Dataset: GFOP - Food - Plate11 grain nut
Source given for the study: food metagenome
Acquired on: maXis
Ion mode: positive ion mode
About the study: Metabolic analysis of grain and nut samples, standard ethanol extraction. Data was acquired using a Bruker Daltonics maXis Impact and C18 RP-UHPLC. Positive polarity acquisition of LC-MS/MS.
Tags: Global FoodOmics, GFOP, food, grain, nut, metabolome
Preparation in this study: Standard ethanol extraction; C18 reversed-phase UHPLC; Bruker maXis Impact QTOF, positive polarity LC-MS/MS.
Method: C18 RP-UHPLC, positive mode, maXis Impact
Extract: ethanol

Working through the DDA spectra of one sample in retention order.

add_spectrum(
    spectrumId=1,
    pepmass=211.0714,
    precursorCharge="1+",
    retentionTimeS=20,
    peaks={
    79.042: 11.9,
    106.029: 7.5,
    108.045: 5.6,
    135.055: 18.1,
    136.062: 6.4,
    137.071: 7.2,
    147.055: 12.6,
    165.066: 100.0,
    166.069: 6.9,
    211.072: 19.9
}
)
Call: The ion is C9H11N2O4+. Class: Pyridines and derivatives. (p = 1.00).
Peak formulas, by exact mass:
m/z 79.042 C5H5N+•
m/z 106.029 C6H4NO+ (loss of C3H7NO3)
m/z 108.045 C6H6NO+ (loss of C3H5NO3)
m/z 135.055 C7H7N2O+ (loss of C2H4O3)
m/z 137.071 C7H9N2O+ (loss of C2H2O3)
m/z 147.055 C8H7N2O+ (loss of CH2O2 + H2O)
m/z 165.066 C8H9N2O2+ (loss of CH2O2)
m/z 211.072 C9H11N2O4+ precursor

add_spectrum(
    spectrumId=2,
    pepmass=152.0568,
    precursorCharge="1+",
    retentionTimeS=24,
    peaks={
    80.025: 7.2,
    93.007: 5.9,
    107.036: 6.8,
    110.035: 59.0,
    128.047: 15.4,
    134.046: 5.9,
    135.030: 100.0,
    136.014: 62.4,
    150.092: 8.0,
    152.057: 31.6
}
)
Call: The ion is C5H6N5O+. Class: Imidazopyrimidines. (p = 1.00).
Peak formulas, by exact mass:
m/z 80.025 C3H2N3+ (loss of C2H4N2O)
m/z 93.007 C4HN2O+ (loss of CH5N3)
m/z 107.036 C4H3N4+ (loss of CH3NO)
m/z 110.035 C4H4N3O+ (loss of CH2N2)
m/z 134.046 C5H4N5+ (loss of H2O)
m/z 135.030 C5H3N4O+ (loss of NH3)
m/z 152.057 C5H6N5O+ precursor

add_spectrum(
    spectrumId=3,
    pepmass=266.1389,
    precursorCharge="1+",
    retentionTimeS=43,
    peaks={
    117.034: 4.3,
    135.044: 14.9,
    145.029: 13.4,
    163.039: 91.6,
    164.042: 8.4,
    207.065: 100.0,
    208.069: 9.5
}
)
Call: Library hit: Caffeoylcholine; C14H20NO4; [M]+; c1(C=CC(=O)OCC[N+](C)(C)C)ccc(O)c(O)c1. A positional isomer or stereoisomer could give the same spectrum.
Peak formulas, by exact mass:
m/z 117.034 C8H5O+ (loss of C6H15NO3)
m/z 135.044 C8H7O2+ from *C=Cc1ccc(O)c(O)c1
m/z 145.029 C9H5O2+ (loss of C5H15NO2)
m/z 163.039 C9H7O3+ caffeoyl acylium
m/z 207.065 C11H11O4+ from *CCOC(=O)C=Cc1ccc(O)c(O)c1

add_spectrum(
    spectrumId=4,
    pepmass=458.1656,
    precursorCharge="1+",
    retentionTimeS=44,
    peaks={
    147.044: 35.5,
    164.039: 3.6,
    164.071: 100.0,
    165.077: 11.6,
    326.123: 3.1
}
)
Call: Likely formula C20H27NO11 ([M+H]+, ion C20H28NO11+). Class: Cinnamic acids and derivatives. (p = 0.97).
Peak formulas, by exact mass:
m/z 147.044 C9H7O2+
m/z 164.071 C9H10NO2+

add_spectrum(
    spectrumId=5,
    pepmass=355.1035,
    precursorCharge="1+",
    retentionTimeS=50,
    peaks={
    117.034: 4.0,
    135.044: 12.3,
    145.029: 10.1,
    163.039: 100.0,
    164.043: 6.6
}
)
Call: Neutral formula C16H18O9 ([M+H]+); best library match Chlorogenic Acid, SMILES O=C(C=Cc1ccc(O)c(O)c1)OC1CC(O)(C(=O)O)CC(O)C1O. Ambiguous: Cryptochlorogenic acid (O=C(C=Cc1ccc(O)c(O)c1)OC1C(O)CC(O)(C(=O)O)CC1O) fits too. Class: Organic oxygen compounds > Organooxygen compounds.
Peak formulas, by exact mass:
m/z 117.034 C8H5O+
m/z 135.044 C8H7O2+
m/z 145.029 C9H5O2+
m/z 163.039 C9H7O3+ (loss of C7H12O6)

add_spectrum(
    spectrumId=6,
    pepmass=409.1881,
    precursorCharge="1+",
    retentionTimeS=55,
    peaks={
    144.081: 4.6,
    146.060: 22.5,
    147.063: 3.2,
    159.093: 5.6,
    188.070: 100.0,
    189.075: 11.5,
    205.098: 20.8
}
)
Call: The ion is C22H25N4O4+. Class: Indoles and derivatives. (p = 0.99).
Chance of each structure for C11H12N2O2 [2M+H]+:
Tryptophan, NC(Cc1c[nH]c2ccccc12)C(=O)O: 30%
other: 70%
Peak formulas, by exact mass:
m/z 144.081 C10H10N+
m/z 146.060 C9H8NO+
m/z 188.070 C11H10NO2+
m/z 205.098 C11H13N2O2+

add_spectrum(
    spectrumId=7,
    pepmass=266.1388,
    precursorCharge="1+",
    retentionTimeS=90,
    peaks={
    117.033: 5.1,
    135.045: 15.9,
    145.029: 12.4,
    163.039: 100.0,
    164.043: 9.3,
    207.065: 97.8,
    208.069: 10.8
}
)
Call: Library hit: Caffeoylcholine; C14H20NO4; [M]+; C[N+](C)(C)CCOC(=O)C=Cc1ccc(O)c(O)c1.
Peak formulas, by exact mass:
m/z 117.033 C8H5O+ (loss of C6H15NO3)
m/z 135.045 C8H7O2+ from *C=Cc1ccc(O)c(O)c1
m/z 145.029 C9H5O2+ (loss of C5H15NO2)
m/z 163.039 C9H7O3+ caffeoyl acylium
m/z 207.065 C11H11O4+ from *CCOC(=O)C=Cc1ccc(O)c(O)c1

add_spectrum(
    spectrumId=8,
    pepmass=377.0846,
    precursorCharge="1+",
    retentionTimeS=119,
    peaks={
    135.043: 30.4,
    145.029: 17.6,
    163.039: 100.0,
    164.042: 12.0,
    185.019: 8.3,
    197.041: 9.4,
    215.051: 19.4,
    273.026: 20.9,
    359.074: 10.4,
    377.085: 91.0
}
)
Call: Chlorogenic Acid, O=C(C=Cc1ccc(O)c(O)c1)OC1CC(O)(C(=O)O)CC(O)C1O or a close isomer (C16H18O9, [M+Na]+). (p = 0.98).
Chance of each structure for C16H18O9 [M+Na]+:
Chlorogenic Acid, O=C(C=Cc1ccc(O)c(O)c1)OC1CC(O)(C(=O)O)CC(O)C1O: 27%
Cryptochlorogenic acid, O=C(C=Cc1ccc(O)c(O)c1)OC1C(O)CC(O)(C(=O)O)CC1O: 13%
1-Caffeoylquinic acid, O=C(C=Cc1ccc(O)c(O)c1)OC1(C(=O)O)CC(O)C(O)C(O)C1: 5%
other: 55%
Peak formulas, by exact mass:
m/z 145.029 C9H5O2+
m/z 163.039 C9H7O3+
m/z 359.074 C16H16NaO8+ (loss of H2O)
m/z 377.085 C16H18NaO9+ precursor

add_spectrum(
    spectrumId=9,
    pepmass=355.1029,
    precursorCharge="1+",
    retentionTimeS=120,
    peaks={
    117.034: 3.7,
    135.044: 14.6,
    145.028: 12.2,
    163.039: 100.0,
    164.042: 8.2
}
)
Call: [M+H]+ of Chlorogenic Acid (C16H18O9); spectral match. O(C(=O)C=Cc1ccc(O)c(O)c1)C1CC(O)(C(=O)O)CC(O)C1O Could also be Cryptochlorogenic acid (O=C(C=Cc1ccc(O)c(O)c1)OC1C(O)CC(O)(C(=O)O)CC1O). (Organic oxygen compounds / Organooxygen compounds).
Peak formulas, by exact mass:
m/z 117.034 C8H5O+
m/z 135.044 C8H7O2+
m/z 145.028 C9H5O2+
m/z 163.039 C9H7O3+ (loss of C7H12O6)

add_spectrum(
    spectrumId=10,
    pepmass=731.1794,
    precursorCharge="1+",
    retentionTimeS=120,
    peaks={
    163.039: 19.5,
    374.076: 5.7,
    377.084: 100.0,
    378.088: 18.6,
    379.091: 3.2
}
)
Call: The ion is C32H36NaO18+. Class: Organooxygen compounds. (p = 1.00).
Peak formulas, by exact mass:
m/z 163.039 C9H7O3+
m/z 377.084 C16H18NaO9+

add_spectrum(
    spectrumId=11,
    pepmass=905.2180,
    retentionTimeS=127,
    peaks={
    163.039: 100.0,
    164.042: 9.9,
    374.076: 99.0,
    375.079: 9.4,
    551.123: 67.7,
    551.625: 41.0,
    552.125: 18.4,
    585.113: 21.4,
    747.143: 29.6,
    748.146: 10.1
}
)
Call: Not annotated.

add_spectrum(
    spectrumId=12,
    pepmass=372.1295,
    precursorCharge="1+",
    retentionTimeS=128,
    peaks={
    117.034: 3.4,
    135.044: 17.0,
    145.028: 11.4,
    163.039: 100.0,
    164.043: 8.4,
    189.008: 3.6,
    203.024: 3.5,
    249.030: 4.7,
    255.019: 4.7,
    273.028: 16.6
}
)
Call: Likely formula C16H18O9 ([M+NH4]+, ion C16H22NO9+). Class: Cinnamic acids and derivatives. (p = 0.96).
Chance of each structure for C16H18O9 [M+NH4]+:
Chlorogenic Acid, O=C(C=Cc1ccc(O)c(O)c1)OC1CC(O)(C(=O)O)CC(O)C1O: 10%
other: 90%
Peak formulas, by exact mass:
m/z 135.044 C8H7O2+
m/z 145.028 C9H5O2+
m/z 163.039 C9H7O3+

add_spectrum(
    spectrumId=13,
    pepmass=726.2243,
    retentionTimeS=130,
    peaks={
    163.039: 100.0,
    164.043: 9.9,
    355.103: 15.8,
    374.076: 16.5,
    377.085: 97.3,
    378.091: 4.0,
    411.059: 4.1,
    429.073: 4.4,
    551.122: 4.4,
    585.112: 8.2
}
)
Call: Not annotated.

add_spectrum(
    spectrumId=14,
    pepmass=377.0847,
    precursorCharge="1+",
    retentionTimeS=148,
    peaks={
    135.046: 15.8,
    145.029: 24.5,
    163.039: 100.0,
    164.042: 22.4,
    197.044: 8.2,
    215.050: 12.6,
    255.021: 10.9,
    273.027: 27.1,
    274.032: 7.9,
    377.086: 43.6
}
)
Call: Chlorogenic Acid, O=C(C=Cc1ccc(O)c(O)c1)OC1CC(O)(C(=O)O)CC(O)C1O or a close isomer (C16H18O9, [M+Na]+). (p = 0.98).
Chance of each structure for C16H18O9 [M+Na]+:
Chlorogenic Acid, O=C(C=Cc1ccc(O)c(O)c1)OC1CC(O)(C(=O)O)CC(O)C1O: 27%
Cryptochlorogenic acid, O=C(C=Cc1ccc(O)c(O)c1)OC1C(O)CC(O)(C(=O)O)CC1O: 13%
1-Caffeoylquinic acid, O=C(C=Cc1ccc(O)c(O)c1)OC1(C(=O)O)CC(O)C(O)C(O)C1: 5%
other: 55%
Peak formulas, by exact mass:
m/z 145.029 C9H5O2+
m/z 163.039 C9H7O3+
m/z 197.044 C9H9O5+ (loss of C7H9NaO4)
m/z 377.086 C16H18NaO9+ precursor

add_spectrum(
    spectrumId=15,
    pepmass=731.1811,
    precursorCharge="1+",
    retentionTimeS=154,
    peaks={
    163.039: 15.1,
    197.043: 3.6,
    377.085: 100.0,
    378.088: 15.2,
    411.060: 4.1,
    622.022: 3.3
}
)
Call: The ion is C32H36NaO18+. Class: Organooxygen compounds. (p = 1.00).
Peak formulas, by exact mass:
m/z 163.039 C9H7O3+
m/z 377.085 C16H18NaO9+

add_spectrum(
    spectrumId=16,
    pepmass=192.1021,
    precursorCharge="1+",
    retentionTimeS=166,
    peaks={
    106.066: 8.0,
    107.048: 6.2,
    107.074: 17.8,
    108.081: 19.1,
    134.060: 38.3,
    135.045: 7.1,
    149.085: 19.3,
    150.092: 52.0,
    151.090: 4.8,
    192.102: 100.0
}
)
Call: The ion is C11H14NO2+. Class: Pyridines and derivatives. (p = 1.00).
Peak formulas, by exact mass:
m/z 106.066 C7H8N+ (loss of C4H6O2)
m/z 108.081 C7H10N+ (loss of C4H4O2)
m/z 134.060 C8H8NO+ (loss of C3H6O)
m/z 135.045 C8H7O2+ (loss of C3H7N)
m/z 150.092 C9H12NO+ (loss of C2H2O)
m/z 192.102 C11H14NO2+ precursor

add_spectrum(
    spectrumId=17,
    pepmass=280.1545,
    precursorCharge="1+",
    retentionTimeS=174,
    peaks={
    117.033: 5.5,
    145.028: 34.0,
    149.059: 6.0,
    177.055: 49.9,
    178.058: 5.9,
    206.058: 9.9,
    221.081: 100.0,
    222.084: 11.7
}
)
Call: The ion is C15H22NO4+. Class: Cinnamic acids and derivatives. (p = 1.00).
Peak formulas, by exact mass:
m/z 117.033 C8H5O+ (loss of C7H17NO3)
m/z 145.028 C9H5O2+ (loss of C6H17NO2)
m/z 149.059 C9H9O2+ (loss of C6H13NO2)
m/z 177.055 C10H9O3+ (loss of C5H13NO)
m/z 221.081 C12H13O4+ (loss of C3H9N)

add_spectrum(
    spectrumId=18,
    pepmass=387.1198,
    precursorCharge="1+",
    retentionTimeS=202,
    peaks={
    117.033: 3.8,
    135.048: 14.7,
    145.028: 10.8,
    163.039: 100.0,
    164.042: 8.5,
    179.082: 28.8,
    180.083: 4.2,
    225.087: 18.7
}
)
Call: Tentative composition C19H19N2O7+. Class: Carboxylic acids and derivatives. (p = 0.54).
Peak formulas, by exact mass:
m/z 145.028 C9H5O2+
m/z 163.039 C9H7O3+
m/z 179.082 C9H11N2O2+
m/z 225.087 C10H13N2O4+ (loss of C9H6O3)

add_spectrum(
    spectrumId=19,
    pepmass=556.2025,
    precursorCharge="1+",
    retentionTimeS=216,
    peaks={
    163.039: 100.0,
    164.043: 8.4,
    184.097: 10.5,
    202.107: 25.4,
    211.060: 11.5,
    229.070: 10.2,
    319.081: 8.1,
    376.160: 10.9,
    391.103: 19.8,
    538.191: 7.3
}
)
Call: Likely formula C25H33NO13 ([M+H]+, ion C25H34NO13+). Class: Organooxygen compounds. (p = 0.99).
Peak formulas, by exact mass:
m/z 163.039 C9H7O3+
m/z 184.097 C9H14NO3+
m/z 202.107 C9H16NO4+
m/z 211.060 C10H11O5+
m/z 229.070 C10H13O6+
m/z 319.081 C16H15O7+
m/z 376.160 C16H26NO9+ (loss of C9H8O4)
m/z 391.103 C19H19O9+ (loss of C6H15NO4)
m/z 538.191 C25H32NO12+ (loss of H2O)

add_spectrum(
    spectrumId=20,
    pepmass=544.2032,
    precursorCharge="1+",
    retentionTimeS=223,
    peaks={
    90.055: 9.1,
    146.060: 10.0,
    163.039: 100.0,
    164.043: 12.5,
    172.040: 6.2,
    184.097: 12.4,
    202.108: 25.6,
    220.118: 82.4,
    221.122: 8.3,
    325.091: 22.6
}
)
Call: Likely formula C24H33NO13 ([M+H]+, ion C24H34NO13+). Class: Fatty Acyls. (p = 0.98).
Peak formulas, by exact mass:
m/z 90.055 C3H8NO2+
m/z 146.060 C9H8NO+
m/z 163.039 C9H7O3+
m/z 172.040 C10H6NO2+
m/z 184.097 C9H14NO3+
m/z 202.108 C9H16NO4+
m/z 220.118 C9H18NO5+
m/z 325.091 C15H17O8+

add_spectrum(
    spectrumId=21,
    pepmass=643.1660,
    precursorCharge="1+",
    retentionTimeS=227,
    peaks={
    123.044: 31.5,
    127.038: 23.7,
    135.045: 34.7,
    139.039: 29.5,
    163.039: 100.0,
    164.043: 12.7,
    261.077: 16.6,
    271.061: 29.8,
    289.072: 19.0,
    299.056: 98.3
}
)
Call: Likely formula C31H30O15 ([M+H]+, ion C31H31O15+). (p = 0.93).
Peak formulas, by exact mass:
m/z 123.044 C7H7O2+
m/z 127.038 C6H7O3+
m/z 139.039 C7H7O3+
m/z 163.039 C9H7O3+
m/z 261.077 C14H13O5+
m/z 271.061 C15H11O5+
m/z 289.072 C15H13O6+
m/z 299.056 C16H11O6+

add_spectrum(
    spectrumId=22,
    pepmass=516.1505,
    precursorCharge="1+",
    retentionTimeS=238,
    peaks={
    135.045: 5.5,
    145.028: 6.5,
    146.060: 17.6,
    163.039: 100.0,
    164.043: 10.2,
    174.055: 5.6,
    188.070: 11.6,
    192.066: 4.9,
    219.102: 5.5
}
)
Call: The ion is C25H26NO11+. Class: Organooxygen compounds. (p = 0.99).
Peak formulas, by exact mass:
m/z 135.045 C8H7O2+
m/z 145.028 C9H5O2+
m/z 146.060 C9H8NO+
m/z 163.039 C9H7O3+
m/z 174.055 C10H8NO2+
m/z 188.070 C11H10NO2+
m/z 192.066 C10H10NO3+
m/z 219.102 C13H15O3+

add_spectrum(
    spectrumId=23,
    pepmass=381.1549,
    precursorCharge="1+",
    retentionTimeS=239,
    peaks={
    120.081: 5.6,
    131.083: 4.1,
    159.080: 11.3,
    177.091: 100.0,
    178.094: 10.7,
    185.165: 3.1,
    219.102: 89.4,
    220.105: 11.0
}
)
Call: Likely formula C19H24O8 ([M+H]+, ion C19H25O8+). Class: Organooxygen compounds. (p = 0.95).
Chance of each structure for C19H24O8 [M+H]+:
bitalin A-12-O-glucopyranoside, C=C(COC1OC(CO)C(O)C(O)C1O)C1Cc2cc(C(C)=O)ccc2O1: 30%
CC(=O)c1cc2c(c(OC3OC(CO)C(O)C(O)C3O)c1)OC(C)(C)C=C2: 25%
other: 45%
Peak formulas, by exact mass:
m/z 159.080 C11H11O+
m/z 177.091 C11H13O2+
m/z 219.102 C13H15O3+ (loss of C6H10O5)

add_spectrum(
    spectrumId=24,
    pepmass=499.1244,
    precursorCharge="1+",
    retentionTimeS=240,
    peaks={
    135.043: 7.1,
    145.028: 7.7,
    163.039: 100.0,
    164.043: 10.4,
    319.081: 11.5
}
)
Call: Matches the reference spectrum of Isochlorogenic acid A. Formula C25H24O12, ion [M+H-H2O]+, structure O=C(C=Cc1ccc(O)c(O)c1)OC1CC(O)(C(=O)O)CC(OC(=O)C=Cc2ccc(O)c(O)c2)C1O. Could also be Cynarin (O=C(C=Cc1ccc(O)c(O)c1)OC1CC(OC(=O)C=Cc2ccc(O)c(O)c2)(C(=O)O)CC(O)C1O). Class: Organic oxygen compounds / Organooxygen compounds.
Peak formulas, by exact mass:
m/z 135.043 C8H7O2+
m/z 145.028 C9H5O2+
m/z 163.039 C9H7O3+
m/z 319.081 C16H15O7+ (loss of C9H8O4)

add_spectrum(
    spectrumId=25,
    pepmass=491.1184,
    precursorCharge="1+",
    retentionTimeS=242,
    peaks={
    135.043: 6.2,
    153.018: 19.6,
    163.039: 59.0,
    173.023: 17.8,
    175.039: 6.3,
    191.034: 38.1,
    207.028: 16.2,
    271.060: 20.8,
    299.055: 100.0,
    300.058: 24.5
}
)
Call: The ion is C23H23O12+. (p = 0.97).
Peak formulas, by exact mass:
m/z 135.043 C8H7O2+
m/z 153.018 C7H5O4+
m/z 163.039 C9H7O3+
m/z 175.039 C10H7O3+
m/z 191.034 C10H7O4+
m/z 207.028 C10H7O5+
m/z 271.060 C15H11O5+
m/z 299.055 C16H11O6+ (loss of C7H12O6)

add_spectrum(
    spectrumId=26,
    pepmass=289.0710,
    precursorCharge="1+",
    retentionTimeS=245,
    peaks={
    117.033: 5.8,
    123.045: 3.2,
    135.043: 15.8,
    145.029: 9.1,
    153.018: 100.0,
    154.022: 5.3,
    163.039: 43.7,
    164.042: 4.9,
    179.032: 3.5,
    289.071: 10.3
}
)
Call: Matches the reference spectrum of Eriodictyol. Formula C15H12O6, ion [M+H]+, structure c12cc(O)cc(O)c1C(=O)CC(c1ccc(O)c(O)c1)O2. Could also be O=C1c2cc(O)cc(O)c2OCC1c1ccc(O)c(O)c1. (Phenylpropanoids and polyketides > Flavonoids).
Peak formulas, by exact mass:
m/z 117.033 C8H5O+ (loss of C7H8O5)
m/z 123.045 C7H7O2+ (loss of C8H6O4)
m/z 135.043 C8H7O2+ (loss of C7H6O4)
m/z 145.029 C9H5O2+ (loss of C6H8O4)
m/z 153.018 C7H5O4+ (loss of C8H8O2)
m/z 163.039 C9H7O3+ (loss of C6H6O3)
m/z 289.071 C15H13O6+ precursor

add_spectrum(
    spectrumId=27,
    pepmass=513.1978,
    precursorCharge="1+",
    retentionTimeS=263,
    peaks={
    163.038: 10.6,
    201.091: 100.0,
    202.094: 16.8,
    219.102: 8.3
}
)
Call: The ion is C24H33O12+. (p = 0.97).
Peak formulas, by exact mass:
m/z 163.038 C9H7O3+
m/z 201.091 C13H13O2+
m/z 219.102 C13H15O3+

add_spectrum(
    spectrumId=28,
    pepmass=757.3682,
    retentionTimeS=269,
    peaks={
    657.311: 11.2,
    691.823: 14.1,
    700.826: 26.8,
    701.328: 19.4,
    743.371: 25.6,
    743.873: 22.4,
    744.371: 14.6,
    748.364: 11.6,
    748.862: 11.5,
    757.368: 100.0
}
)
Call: Unknown.

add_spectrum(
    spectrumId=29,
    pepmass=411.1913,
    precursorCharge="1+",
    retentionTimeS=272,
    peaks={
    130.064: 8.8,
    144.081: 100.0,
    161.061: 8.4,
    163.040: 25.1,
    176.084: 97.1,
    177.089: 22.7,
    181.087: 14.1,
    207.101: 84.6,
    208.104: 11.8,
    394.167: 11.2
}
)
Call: The ion is C23H27N2O5+. (p = 0.95).
Peak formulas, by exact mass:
m/z 130.064 C9H8N+
m/z 144.081 C10H10N+
m/z 163.040 C9H7O3+
m/z 176.084 C11H12O2+•
m/z 181.087 C10H13O3+
m/z 207.101 C12H15O3+

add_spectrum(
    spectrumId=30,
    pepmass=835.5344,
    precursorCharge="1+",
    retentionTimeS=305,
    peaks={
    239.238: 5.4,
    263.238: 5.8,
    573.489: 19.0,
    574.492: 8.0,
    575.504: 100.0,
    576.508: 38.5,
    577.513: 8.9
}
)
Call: Likely formula C43H79O13P ([M+H]+, ion C43H80O13P+). Class: Glycerophospholipids. (p = 0.92).
Peak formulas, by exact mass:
m/z 239.238 C16H31O+
m/z 263.238 C18H31O+
m/z 573.489 C37H65O4+
m/z 575.504 C37H67O4+

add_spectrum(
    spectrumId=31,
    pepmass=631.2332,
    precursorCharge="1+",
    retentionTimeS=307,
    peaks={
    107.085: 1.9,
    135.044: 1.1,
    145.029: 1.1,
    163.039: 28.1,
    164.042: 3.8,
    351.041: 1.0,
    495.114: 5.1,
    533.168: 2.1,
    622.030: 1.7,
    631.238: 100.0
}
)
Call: Likely formula C30H40O13 ([M+Na]+, ion C30H40NaO13+). (p = 0.90).
Peak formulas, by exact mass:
m/z 107.085 C8H11+
m/z 135.044 C8H7O2+
m/z 163.039 C9H7O3+
m/z 495.114 C22H23O13+ (loss of C8H17Na)
m/z 631.238 C30H40NaO13+ precursor

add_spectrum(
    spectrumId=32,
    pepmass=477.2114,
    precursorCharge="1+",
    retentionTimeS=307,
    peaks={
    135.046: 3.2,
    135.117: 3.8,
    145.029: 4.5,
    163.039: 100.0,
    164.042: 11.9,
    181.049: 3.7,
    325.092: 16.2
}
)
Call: The ion is C25H33O9+. (p = 0.96).
Peak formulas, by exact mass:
m/z 145.029 C9H5O2+
m/z 163.039 C9H7O3+
m/z 325.092 C15H17O8+ (loss of C10H16O)

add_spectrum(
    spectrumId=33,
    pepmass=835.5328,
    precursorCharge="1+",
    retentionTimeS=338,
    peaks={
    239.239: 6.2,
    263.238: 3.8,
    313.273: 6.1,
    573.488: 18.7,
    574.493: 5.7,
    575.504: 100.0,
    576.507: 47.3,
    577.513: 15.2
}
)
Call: Likely formula C43H79O13P ([M+H]+, ion C43H80O13P+). Class: Glycerophospholipids. (p = 0.92).
Peak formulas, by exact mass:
m/z 313.273 C19H37O3+
m/z 573.488 C37H65O4+
m/z 575.504 C37H67O4+

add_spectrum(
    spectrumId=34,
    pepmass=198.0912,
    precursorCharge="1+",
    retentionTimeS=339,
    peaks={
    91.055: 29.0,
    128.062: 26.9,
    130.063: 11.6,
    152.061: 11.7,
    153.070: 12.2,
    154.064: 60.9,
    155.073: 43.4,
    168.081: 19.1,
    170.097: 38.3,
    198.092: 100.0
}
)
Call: The ion is C13H12NO+. (p = 0.99).
Peak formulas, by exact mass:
m/z 91.055 C7H7+ (loss of C6H5NO)
m/z 128.062 C10H8+•
m/z 153.070 C12H9+ (loss of CH3NO)
m/z 154.064 C11H8N+ (loss of C2H4O)
m/z 155.073 C11H9N+•
m/z 168.081 C12H10N+ (loss of CH2O)
m/z 170.097 C12H12N+ (loss of CO)
m/z 198.092 C13H12NO+ precursor

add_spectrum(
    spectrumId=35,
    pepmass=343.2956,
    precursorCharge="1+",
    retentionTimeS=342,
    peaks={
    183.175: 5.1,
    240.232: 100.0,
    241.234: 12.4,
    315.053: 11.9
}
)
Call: The ion is C19H39N2O3+. Class: Carboxylic acids and derivatives. (p = 1.00).
Peak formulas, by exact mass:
m/z 183.175 C12H23O+ (loss of C7H16N2O2)
m/z 240.232 C15H30NO+ (loss of C4H9NO2)

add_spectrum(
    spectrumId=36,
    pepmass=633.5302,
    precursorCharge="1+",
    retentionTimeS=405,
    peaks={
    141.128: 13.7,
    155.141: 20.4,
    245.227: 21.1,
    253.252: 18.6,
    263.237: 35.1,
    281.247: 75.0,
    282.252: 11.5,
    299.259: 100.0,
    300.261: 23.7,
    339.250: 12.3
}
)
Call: The ion is C36H73O8+. Class: Fatty Acyls. (p = 1.00).
Peak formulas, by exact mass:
m/z 141.128 C9H17O+
m/z 245.227 C18H29+
m/z 263.237 C18H31O+
m/z 281.247 C18H33O2+
m/z 299.259 C18H35O3+

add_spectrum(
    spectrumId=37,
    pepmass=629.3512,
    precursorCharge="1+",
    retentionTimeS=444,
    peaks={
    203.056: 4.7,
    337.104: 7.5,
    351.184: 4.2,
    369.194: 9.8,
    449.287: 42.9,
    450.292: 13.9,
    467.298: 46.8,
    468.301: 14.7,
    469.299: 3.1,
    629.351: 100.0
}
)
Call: Likely formula C30H54O12 ([M+Na]+, ion C30H54NaO12+). (p = 0.90).
Chance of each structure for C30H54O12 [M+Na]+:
CCCCCCCCC=CCCCCCCCC(=O)OCC1OC(CO)(OC2OC(CO)C(O)C(O)C2O)C(O)C1O: 8%
CCCCCCCCC=CCCCCCCCC(=O)OC1C(O)C(CO)OC1(CO)OC1OC(CO)C(O)C(O)C1O: 7%
CCCCCCCCC=CCCCCCCCC(=O)OCC1OC(OC2OC(CO)C(O)C(O)C2O)C(O)C(O)C1O: 6%
CCCCCCCCC=CCCCCCCCC(=O)OCC1(OC2OC(CO)C(O)C(O)C2O)OC(CO)C(O)C1O: 3%
other: 76%
Peak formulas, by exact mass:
m/z 203.056 C8H11O6+
m/z 449.287 C24H42NaO6+ (loss of C6H12O6)
m/z 467.298 C24H44NaO7+ (loss of C6H10O5)
m/z 629.351 C30H54NaO12+ precursor

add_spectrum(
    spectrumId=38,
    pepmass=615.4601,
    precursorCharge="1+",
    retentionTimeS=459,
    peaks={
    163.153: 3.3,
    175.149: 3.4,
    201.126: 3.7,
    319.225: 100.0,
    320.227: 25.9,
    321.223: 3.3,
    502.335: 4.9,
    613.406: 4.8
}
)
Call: The ion is C36H64NaO6+. Another ion of the same compound would help confirm this. (p = 0.97).
Peak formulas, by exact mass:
m/z 319.225 C18H32NaO3+
